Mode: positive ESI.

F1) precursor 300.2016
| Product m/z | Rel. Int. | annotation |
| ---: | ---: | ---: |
| 87.0447 | 3 |  |
| 89.0603 | 100 | C4H9O2+ |
| 107.0707 | 2 |  |
| 133.0861 | 59 | C6H13O3+ |
| 151.0967 | 2 |  |
| 177.1124 | 17 |  |
| 195.1226 | 3 |  |
| 239.1488 | 3 |  |
| 283.1752 | 43 | C12H27O7+ |
ID: Hexaethylene glycol, OCCOCCOCCOCCOCCOCCO; C12H26O7, [M+NH4]+. No standard was run. Class: Organooxygen compounds. (p = 0.95). Retention 2.5 min.
Candidates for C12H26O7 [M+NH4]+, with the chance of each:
Hexaethylene glycol, OCCOCCOCCOCCOCCOCCO (95%)
not listed (5%)

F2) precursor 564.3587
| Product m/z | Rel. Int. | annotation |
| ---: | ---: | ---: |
| 87.0447 | 11 | C4H7O2+ |
| 89.0603 | 100 | C4H9O2+ |
| 117.0913 | 1 | C6H13O2+ |
| 131.0705 | 4 | C6H11O3+ |
| 133.0861 | 66 | C6H13O3+ |
| 175.0967 | 3 | C8H15O4+ |
| 177.1122 | 16 | C8H17O4+ |
| 221.1384 | 3 | C10H21O5+ |
| 283.1751 | 1 |  |
| 547.3329 | 6 | C24H51O13+ |
ID: [M+NH4]+, C24H50O13, OCCOCCOCCOCCOCCOCCOCCOCCOCCOCCOCCOCCO, dodecaethylene glycol [level 2]. (Organooxygen compounds). Retention 4.2 min.

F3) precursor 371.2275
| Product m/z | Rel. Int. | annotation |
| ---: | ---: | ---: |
| 87.0447 | 5 | C4H7O2+ |
| 89.0603 | 100 | C4H9O2+ |
| 131.0706 | 1 |  |
| 133.0860 | 50 | C6H13O3+ |
| 177.1123 | 11 | C8H17O4+ |
| 221.1391 | 1 |  |
| 283.1744 | 1 |  |
| 327.2002 | 2 |  |
| 371.2256 | 2 | C16H35O9+ precursor |
ID: Ion formula C16H35O9+; adduct and structure open. (p = 0.99). Retention 3.5 min.

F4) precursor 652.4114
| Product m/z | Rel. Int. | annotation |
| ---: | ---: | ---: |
| 87.0447 | 15 | C4H7O2+ |
| 89.0603 | 100 | C4H9O2+ |
| 107.0708 | 1 |  |
| 117.0913 | 2 | C6H13O2+ |
| 131.0704 | 4 | C6H11O3+ |
| 133.0861 | 64 | C6H13O3+ |
| 175.0965 | 3 | C8H15O4+ |
| 177.1123 | 14 | C8H17O4+ |
| 221.1383 | 2 | C10H21O5+ |
| 283.1750 | 1 |  |
| 635.3850 | 3 | C28H59O15+ |
ID: [M+NH4]+ of C28H58O15. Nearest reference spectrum HO-PEG14-OH, C(COCCOCCOCCOCCO)OCCOCCOCCOCCOCCOCCOCCOCCOCCO; the fit is partial, so an isomer is as likely. Retention 4.8 min.

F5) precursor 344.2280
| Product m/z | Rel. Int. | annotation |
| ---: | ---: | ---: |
| 80.9485 | 4 |  |
| 82.9457 | 1 |  |
| 87.0445 | 5 | C4H7O2+ |
| 89.0603 | 100 | C4H9O2+ |
| 107.0708 | 1 |  |
| 115.0566 | 4 |  |
| 119.9154 | 1 |  |
| 131.0714 | 1 |  |
| 133.0861 | 63 | C6H13O3+ |
| 159.0826 | 1 |  |
| 177.1119 | 15 | C8H17O4+ |
| 203.1082 | 2 |  |
| 221.1384 | 2 |  |
| 239.1497 | 3 |  |
| 283.1756 | 2 |  |
| 292.9280 | 2 |  |
| 309.1874 | 1 |  |
| 327.2013 | 29 |  |
ID: heptaethylene glycol, OCCOCCOCCOCCOCCOCCOCCO; C14H30O8, [M+NH4]+. No standard was run. Class: Organooxygen compounds. (p = 0.96). Retention 0.9 min.
Candidates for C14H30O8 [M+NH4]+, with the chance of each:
heptaethylene glycol, OCCOCCOCCOCCOCCOCCOCCO (96%)
not listed (4%)

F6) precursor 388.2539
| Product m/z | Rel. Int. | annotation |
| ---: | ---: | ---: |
| 87.0446 | 4 | C4H7O2+ |
| 89.0602 | 100 | C4H9O2+ |
| 107.0707 | 1 |  |
| 131.0704 | 2 |  |
| 133.0860 | 66 | C6H13O3+ |
| 177.1122 | 17 | C8H17O4+ |
| 221.1382 | 2 |  |
| 239.1486 | 1 |  |
| 283.1750 | 3 |  |
| 327.2011 | 3 |  |
| 371.2275 | 21 |  |
ID: Octaethylene glycol, OCCOCCOCCOCCOCCOCCOCCOCCO; C16H34O9, [M+NH4]+. No standard was run. Class: Organooxygen compounds. (p = 0.91). Retention 3.5 min.
Candidates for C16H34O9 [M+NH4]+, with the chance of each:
Octaethylene glycol, OCCOCCOCCOCCOCCOCCOCCOCCO (91%)
not listed (9%)

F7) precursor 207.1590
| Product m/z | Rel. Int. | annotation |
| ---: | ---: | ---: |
| 79.0549 | 5 | C6H7+ |
| 81.0705 | 8 | C6H9+ |
| 93.0705 | 5 | C7H9+ |
| 99.0811 | 8 | C6H11O+ |
| 105.0705 | 6 | C8H9+ |
| 107.0862 | 6 | C8H11+ |
| 117.0913 | 43 | C6H13O2+ |
| 119.0862 | 9 | C9H11+ |
| 131.1068 | 100 | C7H15O2+ |
| 133.1015 | 6 |  |
| 147.0807 | 5 |  |
| 147.1167 | 8 |  |
| 149.0962 | 14 |  |
| 161.0964 | 8 |  |
| 165.0909 | 5 |  |
| 165.1278 | 4 |  |
| 189.0910 | 6 |  |
| 189.1279 | 7 |  |
ID: Ion formula C10H23O4+; adduct and structure open. Class: Organooxygen compounds. (p = 0.99). Retention 4.4 min.

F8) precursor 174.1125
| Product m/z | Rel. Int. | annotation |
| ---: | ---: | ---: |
| 84.0814 | 5 | C5H10N+ |
| 95.0861 | 8 | C7H11+ |
| 112.1125 | 35 | C7H14N+ |
| 113.0967 | 2 |  |
| 130.1229 | 76 | C7H16NO+ |
| 130.9666 | 1 |  |
| 148.9770 | 1 |  |
| 156.1388 | 1 |  |
| 174.1127 | 100 | C8H16NO3+ precursor |
ID: Ion formula C8H16NO3+; adduct and structure open. May be an in-source fragment. (p = 1.00). Retention 4.7 min.

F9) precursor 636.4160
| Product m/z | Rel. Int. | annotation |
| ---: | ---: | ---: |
| 87.0447 | 13 | C4H7O2+ |
| 89.0603 | 100 | C4H9O2+ |
| 103.0395 | 1 |  |
| 107.0707 | 1 |  |
| 117.0913 | 2 |  |
| 131.0706 | 4 | C6H11O3+ |
| 133.0862 | 74 | C6H13O3+ |
| 175.0966 | 3 |  |
| 177.1123 | 19 | C8H17O4+ |
| 221.1385 | 3 |  |
| 283.1741 | 2 |  |
| 309.1907 | 1 |  |
| 327.2012 | 1 |  |
| 591.3593 | 7 | C26H55O14+ |
| 636.4180 | 9 | C28H62NO14+ precursor |
ID: Ion C28H62NO14+, likely [M+NH4]+ of C28H58O14; structure open. Class: Organooxygen compounds. (p = 0.94). Retention 4.6 min.
Candidates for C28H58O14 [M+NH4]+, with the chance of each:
CCOCCOCCOCCOCCOCCOCCOCCOCCOCCOCCOCCOCCOCCO (19%)
OCCOCCOCCOCCOCCOCCOCCCCOCCOCCOCCOCCOCCOCCO (in silico) (13%)
not listed (68%)

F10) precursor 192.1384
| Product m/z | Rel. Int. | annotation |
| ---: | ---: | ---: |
| 79.0550 | 1 |  |
| 91.0548 | 1 |  |
| 100.0761 | 1 |  |
| 103.0548 | 1 |  |
| 105.0703 | 19 | C8H9+ |
| 109.0653 | 1 |  |
| 119.0495 | 20 | C8H7O+ |
| 133.0649 | 63 | C9H9O+ |
| 164.1069 | 1 |  |
| 174.0915 | 1 |  |
| 174.1279 | 1 |  |
| 192.1383 | 100 | C12H18NO+ precursor |
ID: Ion formula C12H18NO+; adduct and structure open. Class: Benzene and substituted derivatives. (p = 1.00). Retention 0.7 min.

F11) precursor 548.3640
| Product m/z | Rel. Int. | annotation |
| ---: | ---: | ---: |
| 87.0447 | 10 | C4H7O2+ |
| 89.0603 | 100 | C4H9O2+ |
| 90.0636 | 2 |  |
| 103.0393 | 3 |  |
| 107.0707 | 2 |  |
| 117.0912 | 1 |  |
| 131.0704 | 4 |  |
| 133.0861 | 75 | C6H13O3+ |
| 134.0897 | 2 |  |
| 175.0967 | 2 |  |
| 177.1123 | 20 | C8H17O4+ |
| 221.1384 | 4 |  |
| 239.1489 | 1 |  |
| 283.1751 | 2 |  |
| 459.2777 | 1 |  |
| 503.3062 | 11 | C22H47O12+ |
| 548.3649 | 6 | C24H54NO12+ precursor |
ID: Ion C24H54NO12+, likely [M+NH4]+ of C24H50O12; structure open. (p = 0.95). Retention 4.3 min.
Candidates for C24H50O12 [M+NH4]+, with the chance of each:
CCOCCOCCOCCOCCOCCOCCOCCOCCOCCOCCOCCO (in silico) (13%)
not listed (87%)

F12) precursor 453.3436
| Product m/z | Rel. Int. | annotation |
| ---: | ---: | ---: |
| 83.0861 | 3 | C6H11+ |
| 100.1126 | 28 | C6H14N+ |
| 111.0450 | 2 | C6H7O2+ |
| 127.0867 | 2 | C6H11N2O+ |
| 128.0707 | 3 | C6H10NO2+ |
| 139.0869 | 3 | C7H11N2O+ |
| 140.0706 | 1 | C7H10NO2+ |
| 182.1543 | 9 | C11H20NO+ |
| 209.1650 | 29 | C12H21N2O+ |
| 210.1490 | 26 | C12H20NO2+ |
| 226.1915 | 11 | C12H24N3O+ |
| 227.1754 | 2 | C12H23N2O2+ |
| 228.1595 | 2 | C12H22NO3+ |
| 326.2804 | 6 | C18H36N3O2+ |
| 336.2284 | 10 | C18H30N3O3+ |
| 417.3235 | 2 | C24H41N4O2+ |
| 435.3333 | 35 | C24H43N4O3+ |
| 453.3438 | 100 | C24H45N4O4+ precursor |
ID: Ion formula C24H45N4O4+; adduct and structure open. Class: Lactams. (p = 1.00). Retention 4.7 min.

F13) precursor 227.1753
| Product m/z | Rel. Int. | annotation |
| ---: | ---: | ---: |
| 83.0862 | 5 | C6H11+ |
| 90.9772 | 25 |  |
| 100.1125 | 100 | C6H14N+ |
| 107.0856 | 1 |  |
| 117.1391 | 2 |  |
| 125.0963 | 1 |  |
| 135.0807 | 1 |  |
| 139.0864 | 1 |  |
| 158.9643 | 1 |  |
| 195.0631 | 1 |  |
| 209.1650 | 29 | C12H21N2O+ |
| 227.1754 | 40 | C12H23N2O2+ precursor |
ID: Ion formula C12H23N2O2+; adduct and structure open. (p = 1.00). Retention 3.0 min.

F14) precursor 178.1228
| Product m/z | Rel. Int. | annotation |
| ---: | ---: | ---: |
| 91.0548 | 19 | C7H7+ |
| 118.8810 | 1 |  |
| 119.0495 | 50 | C8H7O+ |
| 160.1115 | 1 |  |
| 178.1226 | 100 | C11H16NO+ precursor |
ID: Ion formula C11H16NO+; adduct and structure open. (p = 1.00). Retention 0.7 min.

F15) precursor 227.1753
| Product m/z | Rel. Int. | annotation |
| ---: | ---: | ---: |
| 79.0549 | 2 | C6H7+ |
| 83.0860 | 2 | C6H11+ |
| 90.9773 | 22 |  |
| 96.0813 | 20 | C6H10N+ |
| 97.0652 | 1 |  |
| 100.1126 | 30 | C6H14N+ |
| 107.0858 | 1 |  |
| 113.1078 | 4 | C6H13N2+ |
| 114.0918 | 16 | C6H12NO+ |
| 115.0760 | 1 |  |
| 126.0553 | 1 |  |
| 139.0754 | 1 |  |
| 153.0912 | 1 |  |
| 158.9640 | 2 |  |
| 167.0703 | 1 |  |
| 209.1173 | 1 |  |
| 209.1651 | 27 | C12H21N2O+ |
| 227.1755 | 100 | C12H23N2O2+ precursor |
ID: Ion formula C12H23N2O2+; adduct and structure open. (p = 0.99). Retention 2.6 min.

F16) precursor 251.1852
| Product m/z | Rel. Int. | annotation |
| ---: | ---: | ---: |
| 89.0605 | 4 | C4H9O2+ |
| 93.0704 | 4 | C7H9+ |
| 99.0807 | 8 | C6H11O+ |
| 107.0863 | 4 |  |
| 117.0914 | 100 | C6H13O2+ |
| 123.0811 | 4 | C8H11O+ |
| 145.1017 | 5 |  |
| 159.1165 | 4 |  |
| 175.1340 | 10 | C9H19O3+ |
| 187.1126 | 4 |  |
| 191.1064 | 5 |  |
| 193.0842 | 6 |  |
| 205.1228 | 4 |  |
| 223.0131 | 7 |  |
| 233.1172 | 7 |  |
| 233.1545 | 4 |  |
| 241.0245 | 6 |  |
| 251.1855 | 20 | C12H27O5+ precursor |
ID: Ion C12H27O5+, likely [M+H]+ of C12H26O5; structure open. Class: Organooxygen compounds. (p = 0.98). Retention 4.7 min.
Candidates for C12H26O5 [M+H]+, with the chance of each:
Tetrapropylene glycol, CC(O)COC(C)COC(C)COC(C)CO (16%)
3-[3-[3-(3-hydroxypropoxy)propoxy]propoxy]propan-1-ol, OCCCOCCCOCCCOCCCO (7%)
CC(O)COC(C)COCC(C)OCC(C)O (6%)
CC(O)COCC(C)OC(C)COCC(C)O (4%)
not listed (67%)

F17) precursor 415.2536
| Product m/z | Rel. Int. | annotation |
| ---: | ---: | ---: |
| 80.9483 | 1 |  |
| 87.0446 | 7 | C4H7O2+ |
| 89.0603 | 100 | C4H9O2+ |
| 107.0708 | 2 | C4H11O3+ |
| 131.0703 | 1 | C6H11O3+ |
| 133.0861 | 57 | C6H13O3+ |
| 175.0970 | 1 | C8H15O4+ |
| 177.1122 | 10 | C8H17O4+ |
| 220.9355 | 1 |  |
| 221.1385 | 1 | C10H21O5+ |
ID: C18H38O10, [M+H]+: Nonaethylene glycol or an isomer (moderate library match). OCCOCCOCCOCCOCCOCCOCCOCCOCCO. Belongs to Organic oxygen compounds / Organooxygen compounds. Retention 3.7 min.

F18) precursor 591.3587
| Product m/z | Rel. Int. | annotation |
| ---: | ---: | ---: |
| 87.0447 | 14 | C4H7O2+ |
| 89.0603 | 100 | C4H9O2+ |
| 107.0707 | 2 |  |
| 117.0913 | 1 | C6H13O2+ |
| 131.0705 | 4 | C6H11O3+ |
| 133.0862 | 58 | C6H13O3+ |
| 175.0970 | 2 | C8H15O4+ |
| 177.1124 | 9 | C8H17O4+ |
| 221.1379 | 1 |  |
ID: [M+H]+, C26H54O14, OCCOCCOCCOCCOCCOCCOCCOCCOCCOCCOCCOCCOCCO, HO-PEG13-OH [level 2]. Retention 4.6 min.

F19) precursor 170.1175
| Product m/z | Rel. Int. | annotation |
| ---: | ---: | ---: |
| 79.0549 | 49 | C6H7+ |
| 81.0705 | 15 | C6H9+ |
| 83.0861 | 57 | C6H11+ |
| 86.0606 | 13 | C4H8NO+ |
| 93.0704 | 20 | C7H9+ |
| 97.1016 | 100 | C7H13+ |
| 100.0761 | 6 | C5H10NO+ |
| 100.1125 | 15 | C6H14N+ |
| 107.0859 | 94 | C8H11+ |
| 109.1015 | 10 | C8H13+ |
| 117.0701 | 5 | C9H9+ |
| 124.1123 | 51 | C8H14N+ |
| 125.0963 | 88 | C8H13O+ |
| 135.0805 | 42 | C9H11O+ |
| 142.1227 | 27 | C8H16NO+ |
| 152.1070 | 14 | C9H14NO+ |
| 153.0910 | 17 | C9H13O2+ |
| 170.1175 | 55 | C9H16NO2+ precursor |
ID: Ion formula C9H16NO2+; adduct and structure open. (p = 1.00). Retention 3.9 min.

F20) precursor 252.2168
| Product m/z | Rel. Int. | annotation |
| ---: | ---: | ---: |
| 87.0447 | 2 |  |
| 99.0813 | 2 |  |
| 112.1123 | 5 |  |
| 115.0756 | 2 |  |
| 117.0914 | 35 | C6H13O2+ |
| 118.0948 | 11 |  |
| 131.1069 | 100 | C7H15O2+ |
| 152.1052 | 3 |  |
| 175.1330 | 7 | C9H19O3+ |
| 189.1487 | 6 | C10H21O3+ |
| 194.1162 | 2 |  |
| 207.1392 | 4 |  |
| 207.1593 | 81 | C10H23O4+ |
| 229.0383 | 4 |  |
| 234.1497 | 2 |  |
| 234.1842 | 3 |  |
| 247.0486 | 6 |  |
| 252.2172 | 6 | C12H30NO4+ precursor |
ID: Ion C12H30NO4+, likely [M+NH4]+ of C12H26O4; structure open. Class: Organooxygen compounds. (p = 0.92). Retention 4.5 min.

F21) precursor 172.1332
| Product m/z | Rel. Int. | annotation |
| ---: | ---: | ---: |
| 81.0705 | 6 | C6H9+ |
| 83.0861 | 5 | C6H11+ |
| 85.0654 | 2 |  |
| 91.0548 | 4 |  |
| 93.0704 | 3 |  |
| 95.0860 | 7 | C7H11+ |
| 109.1015 | 100 | C8H13+ |
| 111.0808 | 4 | C7H11O+ |
| 119.0858 | 8 | C9H11+ |
| 137.0962 | 6 | C9H13O+ |
| 155.1066 | 16 | C9H15O2+ |
| 172.1333 | 2 | C9H18NO2+ precursor |
ID: Ion formula C9H18NO2+; adduct and structure open. (p = 1.00). Retention 4.2 min.

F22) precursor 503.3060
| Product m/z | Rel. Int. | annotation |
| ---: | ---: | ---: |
| 87.0447 | 10 | C4H7O2+ |
| 89.0603 | 100 | C4H9O2+ |
| 107.0711 | 1 | C4H11O3+ |
| 131.0703 | 3 | C6H11O3+ |
| 133.0861 | 55 | C6H13O3+ |
| 177.1123 | 10 | C8H17O4+ |
| 221.1378 | 1 |  |
ID: [M+H]+, C22H46O12, OCCOCCOCCOCCOCCOCCOCCOCCOCCOCCOCCO, undecaethylene glycol [level 2]. Compound class: Organic oxygen compounds > Organooxygen compounds. Retention 4.2 min.

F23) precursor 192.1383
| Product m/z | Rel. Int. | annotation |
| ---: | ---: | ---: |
| 91.0547 | 4 | C7H7+ |
| 100.0763 | 5 | C5H10NO+ |
| 105.0704 | 7 | C8H9+ |
| 109.0653 | 4 | C7H9O+ |
| 119.0494 | 100 | C8H7O+ |
| 133.0650 | 24 | C9H9O+ |
| 133.9667 | 1 |  |
| 152.1744 | 1 |  |
| 164.0698 | 1 |  |
| 164.1068 | 2 |  |
| 174.0910 | 2 |  |
| 192.1383 | 93 | C12H18NO+ precursor |
ID: [M+H]+ of DEET (C12H17NO); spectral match. CCN(CC)C(=O)c1cccc(C)c1. Retention 2.0 min.

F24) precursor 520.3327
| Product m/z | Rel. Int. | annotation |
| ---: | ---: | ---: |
| 87.0447 | 10 | C4H7O2+ |
| 89.0603 | 100 | C4H9O2+ |
| 117.0913 | 1 |  |
| 131.0705 | 3 | C6H11O3+ |
| 133.0861 | 65 | C6H13O3+ |
| 175.0967 | 2 | C8H15O4+ |
| 177.1122 | 15 | C8H17O4+ |
| 221.1384 | 3 | C10H21O5+ |
| 283.1755 | 1 |  |
| 459.2812 | 1 |  |
| 503.3063 | 8 | C22H47O12+ |
ID: Level 2: undecaethylene glycol | C22H46O12 | [M+NH4]+ | O(CCOCCOCCOCCO)CCOCCOCCOCCOCCOCCOCCO. Belongs to Organooxygen compounds. Retention 4.2 min.

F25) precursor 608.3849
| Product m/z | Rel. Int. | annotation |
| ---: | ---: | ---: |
| 87.0447 | 13 | C4H7O2+ |
| 89.0603 | 100 | C4H9O2+ |
| 117.0912 | 2 | C6H13O2+ |
| 131.0704 | 4 |  |
| 133.0861 | 64 | C6H13O3+ |
| 175.0966 | 2 |  |
| 177.1122 | 15 | C8H17O4+ |
| 221.1385 | 3 | C10H21O5+ |
| 283.1752 | 1 |  |
| 591.3588 | 4 |  |
ID: Level 3: C26H54O14 | [M+NH4]+ | HO-PEG13-OH or isomer | C(COCCOCCOCCOCCOCCOCCOCCOCCOCCO)OCCOCCOCCO. Retention 4.4 min.

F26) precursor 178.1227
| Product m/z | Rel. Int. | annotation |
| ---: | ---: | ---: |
| 91.0548 | 21 | C7H7+ |
| 97.1015 | 1 |  |
| 119.0495 | 49 | C8H7O+ |
| 121.9904 | 1 |  |
| 122.0606 | 1 |  |
| 136.0758 | 1 |  |
| 160.0753 | 1 |  |
| 178.1228 | 100 | C11H16NO+ precursor |
ID: Ion formula C11H16NO+; adduct and structure open. (p = 1.00). Retention 1.5 min.
Candidates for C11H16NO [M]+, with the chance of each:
[(E)-2-(4-hydroxyphenyl)ethenyl]-trimethylazanium, C[N+](C)(C)C=Cc1ccc(O)cc1 (12%)
trimethyl(phenacyl)azanium, C[N+](C)(C)CC(=O)c1ccccc1 (10%)
trimethyl-(4-methylbenzoyl)azanium, Cc1ccc(C(=O)[N+](C)(C)C)cc1 (6%)
(2-formylphenyl)methyl-trimethylazanium, C[N+](C)(C)Cc1ccccc1C=O (5%)
not listed (67%)

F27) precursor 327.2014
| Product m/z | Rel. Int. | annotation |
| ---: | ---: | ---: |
| 80.9485 | 12 |  |
| 87.0447 | 4 |  |
| 89.0603 | 100 | C4H9O2+ |
| 90.9772 | 4 |  |
| 98.9846 | 9 |  |
| 133.0860 | 55 | C6H13O3+ |
| 140.9656 | 3 |  |
| 147.0609 | 3 |  |
| 177.1122 | 9 | C8H17O4+ |
| 252.9338 | 3 |  |
| 312.6703 | 3 |  |
| 312.7128 | 6 |  |
| 312.7449 | 4 |  |
| 327.2010 | 8 | C14H31O8+ precursor |
ID: heptaethylene glycol, OCCOCCOCCOCCOCCOCCOCCO; C14H30O8, [M+H]+. No standard was run. Class: Organooxygen compounds. (p = 0.96). Retention 2.7 min.
Candidates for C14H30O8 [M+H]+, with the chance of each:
heptaethylene glycol, OCCOCCOCCOCCOCCOCCOCCO (96%)
not listed (4%)

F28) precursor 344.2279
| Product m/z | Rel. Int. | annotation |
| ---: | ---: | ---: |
| 87.0447 | 12 | C4H7O2+ |
| 89.0603 | 100 | C4H9O2+ |
| 107.0714 | 1 |  |
| 133.0861 | 72 | C6H13O3+ |
| 151.0973 | 2 |  |
| 175.0970 | 3 |  |
| 177.1122 | 12 | C8H17O4+ |
| 221.1391 | 2 |  |
| 239.1490 | 5 | C10H23O6+ |
| 283.1759 | 3 |  |
| 311.2954 | 1 |  |
| 312.7191 | 3 |  |
| 312.7559 | 2 |  |
| 324.7794 | 1 |  |
| 327.2018 | 34 | C14H31O8+ |
ID: heptaethylene glycol, OCCOCCOCCOCCOCCOCCOCCO; C14H30O8, [M+NH4]+. No standard was run. Class: Organooxygen compounds. (p = 0.96). Retention 2.5 min.
Candidates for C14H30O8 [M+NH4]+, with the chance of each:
heptaethylene glycol, OCCOCCOCCOCCOCCOCCOCCO (96%)
not listed (4%)

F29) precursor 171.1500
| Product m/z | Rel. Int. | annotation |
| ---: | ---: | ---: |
| 82.0656 | 6 | C5H8N+ |
| 84.0814 | 9 | C5H10N+ |
| 86.0969 | 7 | C5H12N+ |
| 96.0813 | 6 | C6H10N+ |
| 99.0923 | 7 | C5H11N2+ |
| 100.0761 | 9 | C5H10NO+ |
| 100.1126 | 96 | C6H14N+ |
| 111.0921 | 8 | C6H11N2+ |
| 112.0761 | 15 | C6H10NO+ |
| 114.0917 | 12 | C6H12NO+ |
| 126.0917 | 10 | C7H12NO+ |
| 128.1073 | 8 | C7H14NO+ |
| 141.1019 | 5 | C7H13N2O+ |
| 142.1230 | 7 | C8H16NO+ |
| 153.1022 | 23 |  |
| 153.1385 | 8 | C9H17N2+ |
| 154.1228 | 12 | C9H16NO+ |
| 171.1490 | 100 | C9H19N2O+ precursor |
ID: Ion C9H19N2O+, likely [M+H]+ of C9H18N2O; structure open. (p = 0.91). Retention 0.5 min.

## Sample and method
Acquired on: Q Exactive
Run type: blank
Project: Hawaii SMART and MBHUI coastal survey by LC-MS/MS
